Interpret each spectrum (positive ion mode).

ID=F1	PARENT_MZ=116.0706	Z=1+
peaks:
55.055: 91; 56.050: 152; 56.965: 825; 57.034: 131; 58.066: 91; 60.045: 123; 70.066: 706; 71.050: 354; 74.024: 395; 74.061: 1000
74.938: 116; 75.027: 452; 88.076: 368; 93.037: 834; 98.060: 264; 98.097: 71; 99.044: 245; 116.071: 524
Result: Ion C5H10NO2+, likely [M+H]+ of C5H9NO2; structure open. Estimated probability 0.94. Eluted at 0.8 min.
Peak assignments: 55.055: C4H7+; 56.050: C3H6N+; 57.034: C3H5O+; 58.066: C3H8N+; 60.045: C2H6NO+; 70.066: C4H8N+; 71.050: C4H7O+; 74.024: C2H4NO2+; 74.061: C3H8NO+; 88.076: C4H10NO+; 98.060: C5H8NO+; 99.044: C5H7O2+; 116.071: precursor
Structure candidates for C5H9NO2 [M+H]+, most likely first: Allylglycine, C=CCC(N)C(=O)O, p=0.11; Proline, O=C(O)C1CCCN1, p=0.08; 3-amino-5-methyloxolan-2-one, CC1CC(N)C(=O)O1, p=0.04; not listed, p=0.77

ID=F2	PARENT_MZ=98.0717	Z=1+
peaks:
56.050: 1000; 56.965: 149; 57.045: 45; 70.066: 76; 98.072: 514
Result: Ion C4H8N3+, likely [M+H]+ of C4H7N3; structure open. Estimated probability 0.91. Eluted at 0.8 min.
Peak assignments: 56.050: C3H6N+; 57.045: C2H5N2+; 98.072: precursor

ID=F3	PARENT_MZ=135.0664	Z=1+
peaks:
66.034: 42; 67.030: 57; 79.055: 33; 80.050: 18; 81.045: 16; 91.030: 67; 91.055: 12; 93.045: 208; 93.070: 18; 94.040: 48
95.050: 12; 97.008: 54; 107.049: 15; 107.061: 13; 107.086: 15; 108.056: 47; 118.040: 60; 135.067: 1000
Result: Ion C6H7N4+, likely [M+H]+ of C6H6N4; structure open. Likely class: Diazines. Estimated probability 0.99. Eluted at 0.9 min.
Peak assignments: 66.034: C4H4N+; 67.030: C3H3N2+; 80.050: C5H6N+; 81.045: C4H5N2+; 91.030: C5H3N2+; 93.045: C5H5N2+; 94.040: C4H4N3+; 108.056: C5H6N3+; 118.040: C6H4N3+; 135.067: precursor
Structure candidates for C6H6N4 [M+H]+, most likely first: 2-amino-4-methylpyrimidine-5-carbonitrile, Cc1nc(N)ncc1C#N, p=0.18; not listed, p=0.82

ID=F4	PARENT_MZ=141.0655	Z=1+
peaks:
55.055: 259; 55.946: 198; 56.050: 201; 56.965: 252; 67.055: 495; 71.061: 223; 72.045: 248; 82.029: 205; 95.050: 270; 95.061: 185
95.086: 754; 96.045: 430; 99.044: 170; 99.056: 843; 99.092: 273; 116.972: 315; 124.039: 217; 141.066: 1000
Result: Composition C6H9N2O2+; not identified further. Estimated probability 0.98. Eluted at 0.9 min.
Peak assignments: 55.055: C4H7+; 56.050: C3H6N+; 67.055: C5H7+; 71.061: C3H7N2+; 72.045: C3H6NO+; 82.029: C4H4NO+; 95.061: C5H7N2+; 96.045: C5H6NO+; 99.044: C5H7O2+; 99.056: C4H7N2O+; 124.039: C6H6NO2+; 141.066: precursor

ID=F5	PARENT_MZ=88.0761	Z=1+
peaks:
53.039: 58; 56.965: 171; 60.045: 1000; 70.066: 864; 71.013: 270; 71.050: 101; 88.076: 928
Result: Ion C4H10NO+, likely [M+H]+ of C4H9NO; structure open. Estimated probability 0.91. Eluted at 1.3 min.
Peak assignments: 53.039: C4H5+; 60.045: C2H6NO+; 70.066: C4H8N+; 71.050: C4H7O+; 88.076: precursor
Structure candidates for C4H9NO [M+H]+, most likely first: N-ethylacetamide, CCNC(C)=O, p=0.41; 3-methylazetidin-2-ol, CC1CNC1O, p=0.06; 1-methylazetidin-2-ol, CN1CCC1O, p=0.06; 2-methylazetidin-2-ol, CC1(O)CCN1, p=0.04; not listed, p=0.43

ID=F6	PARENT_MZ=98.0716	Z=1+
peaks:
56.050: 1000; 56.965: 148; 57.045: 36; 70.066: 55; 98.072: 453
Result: Ion C4H8N3+, likely [M+H]+ of C4H7N3; structure open. Estimated probability 0.91. Eluted at 1.5 min.
Peak assignments: 56.050: C3H6N+; 98.072: precursor

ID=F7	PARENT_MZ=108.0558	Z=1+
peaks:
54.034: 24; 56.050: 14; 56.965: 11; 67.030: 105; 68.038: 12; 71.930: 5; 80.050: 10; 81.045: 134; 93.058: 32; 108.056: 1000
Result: Composition C5H6N3+; not identified further. Estimated probability 0.98. Eluted at 1.5 min.
Peak assignments: 54.034: C3H4N+; 67.030: C3H3N2+; 81.045: C4H5N2+; 108.056: precursor

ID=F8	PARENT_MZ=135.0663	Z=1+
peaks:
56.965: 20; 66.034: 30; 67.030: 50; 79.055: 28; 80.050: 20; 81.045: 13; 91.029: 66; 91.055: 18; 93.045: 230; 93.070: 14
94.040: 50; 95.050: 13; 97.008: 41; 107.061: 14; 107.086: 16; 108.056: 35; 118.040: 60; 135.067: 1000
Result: Composition C6H7N4+; not identified further. Likely class: Diazines. Estimated probability 1.00. Eluted at 1.5 min.
Peak assignments: 66.034: C4H4N+; 67.030: C3H3N2+; 80.050: C5H6N+; 81.045: C4H5N2+; 91.029: C5H3N2+; 93.045: C5H5N2+; 94.040: C4H4N3+; 108.056: C5H6N3+; 118.040: C6H4N3+; 135.067: precursor

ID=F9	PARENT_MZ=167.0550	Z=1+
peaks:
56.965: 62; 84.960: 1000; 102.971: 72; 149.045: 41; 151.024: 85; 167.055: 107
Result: Unknown. Eluted at 1.7 min.

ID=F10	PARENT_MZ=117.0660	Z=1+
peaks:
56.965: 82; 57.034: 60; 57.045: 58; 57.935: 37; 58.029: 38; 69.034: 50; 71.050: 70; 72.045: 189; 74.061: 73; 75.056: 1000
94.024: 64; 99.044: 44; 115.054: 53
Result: Ion C4H9N2O2+, likely [M+H]+ of C4H8N2O2; structure open. Estimated probability 0.98. Eluted at 2.2 min.
Peak assignments: 57.034: C3H5O+; 57.045: C2H5N2+; 72.045: C3H6NO+; 74.061: C3H8NO+; 75.056: C2H7N2O+
Structure candidates for C4H8N2O2 [M+H]+, most likely first: CC(=O)NNC(C)=O, p=0.20; N-Acetylglycinamide, CC(=O)NCC(N)=O, p=0.11; N-(formamidomethyl)acetamide, CC(=O)NCNC=O, p=0.05; not listed, p=0.64

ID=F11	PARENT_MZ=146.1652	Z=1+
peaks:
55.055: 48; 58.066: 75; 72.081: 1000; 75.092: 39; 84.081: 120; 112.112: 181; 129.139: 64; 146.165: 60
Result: [M+H]+, C7H19N3, NCCCCNCCCN, spermidine [level 2]. Compound class: Organic nitrogen compounds > Organonitrogen compounds. Eluted at 2.5 min.
Peak assignments: 55.055: C4H7+; 58.066: C3H8N+; 72.081: C4H10N+ (*CCCCN); 75.092: C3H11N2+; 129.139: C7H17N2+; 146.165: precursor

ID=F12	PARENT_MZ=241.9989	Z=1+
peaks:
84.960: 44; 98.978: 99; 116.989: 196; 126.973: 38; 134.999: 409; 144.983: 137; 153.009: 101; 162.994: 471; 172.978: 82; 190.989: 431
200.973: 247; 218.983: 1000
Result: No annotation. Eluted at 2.6 min.

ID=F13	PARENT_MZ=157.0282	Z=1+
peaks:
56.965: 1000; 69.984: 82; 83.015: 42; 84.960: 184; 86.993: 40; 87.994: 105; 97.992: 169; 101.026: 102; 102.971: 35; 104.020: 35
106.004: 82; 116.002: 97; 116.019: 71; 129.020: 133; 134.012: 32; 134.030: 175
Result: Not annotated. Eluted at 2.7 min.

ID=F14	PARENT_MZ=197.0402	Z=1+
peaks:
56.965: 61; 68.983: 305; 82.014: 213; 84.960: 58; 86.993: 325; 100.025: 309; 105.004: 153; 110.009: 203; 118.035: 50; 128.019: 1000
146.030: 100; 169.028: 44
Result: Not annotated. Eluted at 2.8 min.

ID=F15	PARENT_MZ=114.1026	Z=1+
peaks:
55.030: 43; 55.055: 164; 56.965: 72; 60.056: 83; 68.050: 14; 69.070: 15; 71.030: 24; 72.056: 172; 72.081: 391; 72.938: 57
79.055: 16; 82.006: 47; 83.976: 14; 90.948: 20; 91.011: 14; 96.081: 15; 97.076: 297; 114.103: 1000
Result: Composition C5H12N3+; not identified further. Estimated probability 1.00. Eluted at 2.9 min.
Peak assignments: 55.030: C2H3N2+; 55.055: C4H7+; 72.081: C4H10N+; 97.076: C5H9N2+; 114.103: precursor

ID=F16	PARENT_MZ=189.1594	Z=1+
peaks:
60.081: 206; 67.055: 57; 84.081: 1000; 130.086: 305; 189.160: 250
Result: Composition C9H21N2O2+; not identified further. Likely class: Carboxylic acids and derivatives. Estimated probability 1.00. Eluted at 2.9 min.
Peak assignments: 60.081: C3H10N+; 67.055: C5H7+; 84.081: C5H10N+; 130.086: C6H12NO2+; 189.160: precursor

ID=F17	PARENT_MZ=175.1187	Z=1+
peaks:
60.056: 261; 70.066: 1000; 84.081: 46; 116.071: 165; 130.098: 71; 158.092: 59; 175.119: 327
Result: [M+H]+, C6H14N4O2, N=C(N)NCCCC(N)C(=O)O, Arginine [level 2]. Class: Organic acids and derivatives > Carboxylic acids and derivatives. Eluted at 2.9 min.
Peak assignments: 70.066: C4H8N+; 116.071: C5H10NO2+ (*CCCC(N)C(=O)O); 130.098: C5H12N3O+; 158.092: C6H12N3O2+; 175.119: precursor

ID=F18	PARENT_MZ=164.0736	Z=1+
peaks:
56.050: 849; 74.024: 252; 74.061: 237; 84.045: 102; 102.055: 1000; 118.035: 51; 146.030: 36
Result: S-methylmethionine, C6H14NO2S, [M]+, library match (level 2). SMILES C(N)(CC[S+](C)C)C(=O)O. (Carboxylic acids and derivatives). Eluted at 3.0 min.
Peak assignments: 56.050: C3H6N+; 74.024: C2H4NO2+; 74.061: C3H8NO+; 84.045: C4H6NO+; 102.055: C4H8NO2+ (*CCC(N)C(=O)O)

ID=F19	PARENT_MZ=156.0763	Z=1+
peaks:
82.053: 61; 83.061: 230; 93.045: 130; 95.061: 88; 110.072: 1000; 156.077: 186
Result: [M+H]+ of histidine (C6H9N3O2); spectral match. NC(Cc1c[nH]cn1)C(=O)O. Belongs to Carboxylic acids and derivatives. Eluted at 3.0 min.
Peak assignments: 83.061: C4H7N2+ (*Cc1c[nH]cn1); 93.045: C5H5N2+; 95.061: C5H7N2+; 110.072: C5H8N3+ histidine immonium; 156.077: precursor

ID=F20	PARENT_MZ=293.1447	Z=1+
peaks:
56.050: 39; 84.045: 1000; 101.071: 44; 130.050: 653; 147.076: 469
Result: Composition C10H21N4O6+; not identified further. Likely class: Carboxylic acids and derivatives. Estimated probability 1.00. Eluted at 3.0 min.
Peak assignments: 84.045: C4H6NO+; 101.071: C4H9N2O+; 130.050: C5H8NO3+; 147.076: C5H11N2O3+
Structure candidates for C5H10N2O3 [2M+H]+, most likely first: Glutamine, NC(=O)CCC(N)C(=O)O, p=0.30; not listed, p=0.70

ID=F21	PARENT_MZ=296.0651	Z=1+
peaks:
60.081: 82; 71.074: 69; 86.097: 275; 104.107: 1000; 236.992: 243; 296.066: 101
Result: Glycero-3-phosphocholine, C[N+](C)(C)CCOP(=O)([O-])OCC(O)CO or a close isomer (C8H20NO6P, [M+K]+). Likely class: Glycerophospholipids. Estimated probability 0.95. Eluted at 3.0 min.
Peak assignments: 60.081: C3H10N+; 86.097: C5H12N+; 104.107: C5H14NO+; 236.992: C5H11KO6P+; 296.066: precursor
Structure candidates for C8H20NO6P [M+K]+, most likely first: Glycero-3-phosphocholine, C[N+](C)(C)CCOP(=O)([O-])OCC(O)CO, p=0.47; not listed, p=0.53

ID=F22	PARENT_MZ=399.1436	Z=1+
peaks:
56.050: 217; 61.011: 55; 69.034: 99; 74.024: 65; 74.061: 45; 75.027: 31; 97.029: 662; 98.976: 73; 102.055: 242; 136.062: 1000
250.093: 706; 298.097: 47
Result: C15H22N6O5S, seen as [M+H]+. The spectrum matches S-adenosyl-L-methionine, C[S+](CCC(N)C(=O)[O-])CC1OC(n2cnc3c(N)ncnc32)C(O)C1O (MSI level 2). (Nucleosides, nucleotides, and analogues / 5-deoxyribonucleosides). Eluted at 3.1 min.
Peak assignments: 56.050: C3H6N+; 61.011: C2H5S+; 69.034: C4H5O+; 74.024: C2H4NO2+; 74.061: C3H8NO+; 97.029: C5H5O2+; 102.055: C4H8NO2+; 298.097: C11H16N5O3S+

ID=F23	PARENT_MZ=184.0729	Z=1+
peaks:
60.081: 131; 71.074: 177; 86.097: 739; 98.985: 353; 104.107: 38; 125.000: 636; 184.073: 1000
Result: Composition C5H15NO4P+; not identified further. Estimated probability 1.00. Eluted at 3.1 min.
Peak assignments: 60.081: C3H10N+; 86.097: C5H12N+; 98.985: H4O4P+; 104.107: C5H14NO+; 125.000: C2H6O4P+; 184.073: precursor

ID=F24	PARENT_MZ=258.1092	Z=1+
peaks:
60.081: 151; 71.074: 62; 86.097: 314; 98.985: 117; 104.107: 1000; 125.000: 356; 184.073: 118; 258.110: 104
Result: Putatively Glycero-3-phosphocholine (C8H20NO6P, [M+H]+): C[N+](C)(C)CCOP(=O)([O-])OCC(O)CO. Class: Lipids and lipid-like molecules > Glycerophospholipids. Eluted at 3.1 min.
Peak assignments: 60.081: C3H10N+; 86.097: C5H12N+; 98.985: H4O4P+; 104.107: C5H14NO+; 125.000: C2H6O4P+; 184.073: C5H15NO4P+; 258.110: precursor

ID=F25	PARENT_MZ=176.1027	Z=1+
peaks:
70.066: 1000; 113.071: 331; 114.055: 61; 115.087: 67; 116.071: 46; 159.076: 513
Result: Neutral formula C6H13N3O3 ([M+H]+); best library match Citrulline, SMILES NC(=O)NCCCC(N)C(=O)O. Class: Carboxylic acids and derivatives. Eluted at 3.1 min.
Peak assignments: 70.066: C4H8N+; 113.071: C5H9N2O+; 114.055: C5H8NO2+; 115.087: C5H11N2O+; 116.071: C5H10NO2+ (*CCCC(N)C(=O)O); 159.076: C6H11N2O3+

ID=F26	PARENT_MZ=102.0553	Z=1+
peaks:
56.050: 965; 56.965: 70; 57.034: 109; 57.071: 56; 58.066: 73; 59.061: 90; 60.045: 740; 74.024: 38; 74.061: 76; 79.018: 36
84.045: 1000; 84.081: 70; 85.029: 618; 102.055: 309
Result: Composition C4H8NO2+; not identified further. Estimated probability 1.00. Eluted at 3.1 min.
Peak assignments: 56.050: C3H6N+; 57.034: C3H5O+; 58.066: C3H8N+; 60.045: C2H6NO+; 74.061: C3H8NO+; 84.045: C4H6NO+; 85.029: C4H5O2+; 102.055: precursor

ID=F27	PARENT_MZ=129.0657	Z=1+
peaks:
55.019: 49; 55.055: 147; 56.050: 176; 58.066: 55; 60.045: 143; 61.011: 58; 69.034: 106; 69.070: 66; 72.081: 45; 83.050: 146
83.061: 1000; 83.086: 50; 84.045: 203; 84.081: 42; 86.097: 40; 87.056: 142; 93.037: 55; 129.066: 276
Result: Ion C5H9N2O2+, likely [M+H]+ of C5H8N2O2; structure open. Estimated probability 0.85. Eluted at 3.2 min.
Peak assignments: 55.019: C3H3O+; 55.055: C4H7+; 56.050: C3H6N+; 58.066: C3H8N+; 60.045: C2H6NO+; 69.034: C4H5O+; 83.061: C4H7N2+; 84.045: C4H6NO+; 87.056: C3H7N2O+; 129.066: precursor

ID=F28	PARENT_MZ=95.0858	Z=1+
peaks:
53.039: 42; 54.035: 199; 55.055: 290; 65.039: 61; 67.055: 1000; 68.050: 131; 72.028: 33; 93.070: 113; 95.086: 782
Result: Composition C7H11+; not identified further. Estimated probability 1.00. Eluted at 3.2 min.
Peak assignments: 53.039: C4H5+; 55.055: C4H7+; 65.039: C5H5+; 67.055: C5H7+; 95.086: precursor

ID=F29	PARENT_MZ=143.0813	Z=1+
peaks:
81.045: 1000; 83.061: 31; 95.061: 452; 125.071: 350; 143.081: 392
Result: Ion C6H11N2O2+, likely [M+H]+ of C6H10N2O2; structure open. Estimated probability 0.98. Eluted at 3.2 min.
Peak assignments: 81.045: C4H5N2+; 95.061: C5H7N2+; 125.071: C6H9N2O+; 143.081: precursor

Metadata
Species: Arabidopsis thaliana
Mass spectrometer: Q Exactive
Preparation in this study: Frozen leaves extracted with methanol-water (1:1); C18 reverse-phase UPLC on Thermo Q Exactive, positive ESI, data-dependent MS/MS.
Sample metadata: treatment: wounding; time: 0 h after wounding; setting: ambient light; genotype: wild type (Col); method: C18 reverse phase, positive ESI, Q Exactive; material: leaves; extract: methanol-water (1:1)
Title: Athaliana WT mutant 0-6h positive mode
Accession: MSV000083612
